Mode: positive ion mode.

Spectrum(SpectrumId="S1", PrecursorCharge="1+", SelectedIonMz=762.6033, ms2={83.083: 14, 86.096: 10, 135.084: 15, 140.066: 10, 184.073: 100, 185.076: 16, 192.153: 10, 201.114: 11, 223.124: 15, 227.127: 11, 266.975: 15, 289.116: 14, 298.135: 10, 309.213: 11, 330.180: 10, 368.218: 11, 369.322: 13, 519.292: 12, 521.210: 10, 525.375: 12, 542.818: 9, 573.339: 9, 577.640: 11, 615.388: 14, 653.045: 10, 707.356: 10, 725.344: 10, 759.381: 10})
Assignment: Lipid: PC 34:0 (C42H84NO8P, [M+H]+). Sum composition; the individual chains are not resolved. RT = 6.8 min.
Assigned peaks: m/z 86.096 C5H12N+ | m/z 184.073 C5H15NO4P+ | m/z 201.114 C13H15NO+• | m/z 227.127 C12H19O4+ | m/z 368.218 C16H35NO6P+

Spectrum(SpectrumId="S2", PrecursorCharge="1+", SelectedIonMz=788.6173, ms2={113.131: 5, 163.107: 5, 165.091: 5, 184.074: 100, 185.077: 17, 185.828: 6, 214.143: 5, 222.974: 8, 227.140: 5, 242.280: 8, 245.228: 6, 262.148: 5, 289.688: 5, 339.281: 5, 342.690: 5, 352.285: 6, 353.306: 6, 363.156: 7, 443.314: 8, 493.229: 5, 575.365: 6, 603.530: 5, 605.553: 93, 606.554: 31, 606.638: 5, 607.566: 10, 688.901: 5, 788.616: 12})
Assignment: PC 36:1, C44H86NO8P, [M+H]+; phosphatidylcholine by its class-specific fragments. RT = 7.1 min.
Assigned peaks: m/z 165.091 C10H13O2+ | m/z 184.074 C5H15NO4P+ | m/z 214.143 C11H20NO3+ | m/z 227.140 C9H24O4P+ | m/z 245.228 C18H29+ | m/z 352.285 C21H38NO3+ | m/z 353.306 C22H41O3+ | m/z 363.156 C16H28O7P+ | m/z 443.314 C21H48O7P+ | m/z 607.566 C39H75O4+ | m/z 788.616 C44H87NO8P+ (precursor)

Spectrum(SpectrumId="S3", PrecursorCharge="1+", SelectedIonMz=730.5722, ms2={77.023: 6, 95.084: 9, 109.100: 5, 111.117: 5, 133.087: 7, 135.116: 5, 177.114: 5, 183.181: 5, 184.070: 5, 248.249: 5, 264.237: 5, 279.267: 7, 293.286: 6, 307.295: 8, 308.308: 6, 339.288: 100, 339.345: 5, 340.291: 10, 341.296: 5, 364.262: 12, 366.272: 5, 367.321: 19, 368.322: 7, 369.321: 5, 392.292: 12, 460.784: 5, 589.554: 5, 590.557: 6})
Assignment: Ion formula C41H81NO7P+; adduct and structure open. Class: Glycerophospholipids. RT = 7.8 min.
Assigned peaks: m/z 77.023 C2H5O3+ | m/z 111.117 C8H15+ | m/z 279.267 C19H35O+ | m/z 339.288 C21H39O3+ | m/z 367.321 C23H43O3+ | m/z 392.292 C20H43NO4P+ | m/z 589.554 C39H73O3+

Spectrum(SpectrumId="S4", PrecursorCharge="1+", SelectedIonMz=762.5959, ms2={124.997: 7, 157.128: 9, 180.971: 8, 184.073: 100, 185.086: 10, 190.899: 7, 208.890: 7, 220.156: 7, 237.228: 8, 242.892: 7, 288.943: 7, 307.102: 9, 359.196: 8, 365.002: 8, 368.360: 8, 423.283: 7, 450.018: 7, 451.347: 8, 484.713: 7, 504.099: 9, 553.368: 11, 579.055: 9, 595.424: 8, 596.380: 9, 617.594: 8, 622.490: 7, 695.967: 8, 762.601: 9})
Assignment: phosphatidylcholine; PC 34:0; C42H84NO8P; [M+H]+. Only the total of carbons and double bonds is known. RT = 10.5 min.
Assigned peaks: m/z 184.073 C5H15NO4P+ | m/z 359.196 C18H32O5P+ | m/z 762.601 C42H85NO8P+ (precursor)

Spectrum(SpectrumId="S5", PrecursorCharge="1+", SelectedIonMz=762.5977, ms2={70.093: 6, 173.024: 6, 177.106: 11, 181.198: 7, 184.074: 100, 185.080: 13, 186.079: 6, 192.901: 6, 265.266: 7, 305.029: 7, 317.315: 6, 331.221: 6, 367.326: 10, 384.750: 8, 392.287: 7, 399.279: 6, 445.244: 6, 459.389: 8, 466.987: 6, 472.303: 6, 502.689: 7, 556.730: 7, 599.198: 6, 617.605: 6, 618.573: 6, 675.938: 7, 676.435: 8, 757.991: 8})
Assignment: Fragments are those of a phosphatidylcholine. Mass fits PC 34:0, C42H84NO8P, as [M+H]+. Only the total of carbons and double bonds is known. RT = 10.5 min.
Assigned peaks: m/z 184.074 C5H15NO4P+ | m/z 185.080 C9H13O4+ | m/z 472.303 C21H47NO8P+

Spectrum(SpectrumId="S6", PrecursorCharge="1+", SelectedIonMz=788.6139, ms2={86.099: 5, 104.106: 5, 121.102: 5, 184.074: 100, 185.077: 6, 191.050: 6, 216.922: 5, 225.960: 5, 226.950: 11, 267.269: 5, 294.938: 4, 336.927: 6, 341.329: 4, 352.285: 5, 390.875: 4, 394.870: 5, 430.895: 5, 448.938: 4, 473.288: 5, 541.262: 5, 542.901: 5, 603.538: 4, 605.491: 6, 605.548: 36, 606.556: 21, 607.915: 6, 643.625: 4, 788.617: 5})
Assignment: phosphatidylcholine; PC 36:1; C44H86NO8P; [M+H]+. Sum composition; the individual chains are not resolved. RT = 13.2 min.
Assigned peaks: m/z 104.106 C5H14NO+ | m/z 184.074 C5H15NO4P+ | m/z 267.269 C18H35O+ | m/z 352.285 C21H38NO3+ | m/z 605.491 C34H70O6P+ | m/z 605.548 C39H73O4+ | m/z 606.556 C35H77NO4P+ | m/z 643.625 C40H83O5+ | m/z 788.617 C44H87NO8P+ (precursor)

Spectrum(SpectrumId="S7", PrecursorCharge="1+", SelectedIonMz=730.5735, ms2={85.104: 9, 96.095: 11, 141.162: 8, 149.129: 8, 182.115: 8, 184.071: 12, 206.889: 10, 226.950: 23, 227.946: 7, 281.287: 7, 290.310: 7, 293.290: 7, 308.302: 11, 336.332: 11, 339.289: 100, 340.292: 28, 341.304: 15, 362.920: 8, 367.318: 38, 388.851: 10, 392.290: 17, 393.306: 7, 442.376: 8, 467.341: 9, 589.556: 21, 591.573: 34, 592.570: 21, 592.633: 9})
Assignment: Ion formula C41H81NO7P+; adduct and structure open. Class: Glycerophospholipids. RT = 13.2 min.
Assigned peaks: m/z 339.289 C21H39O3+ | m/z 341.304 C21H41O3+ | m/z 392.290 C20H43NO4P+ | m/z 589.556 C39H73O3+ | m/z 591.573 C39H75O3+

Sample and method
Species: Mus musculus
Instrument: maXis
Sample metadata: extract: ethanol-water (9:1); genotype: specific pathogen free; method: extraction ethanol-water (9:1); C18 positive ESI; sex: female; health: healthy
Study: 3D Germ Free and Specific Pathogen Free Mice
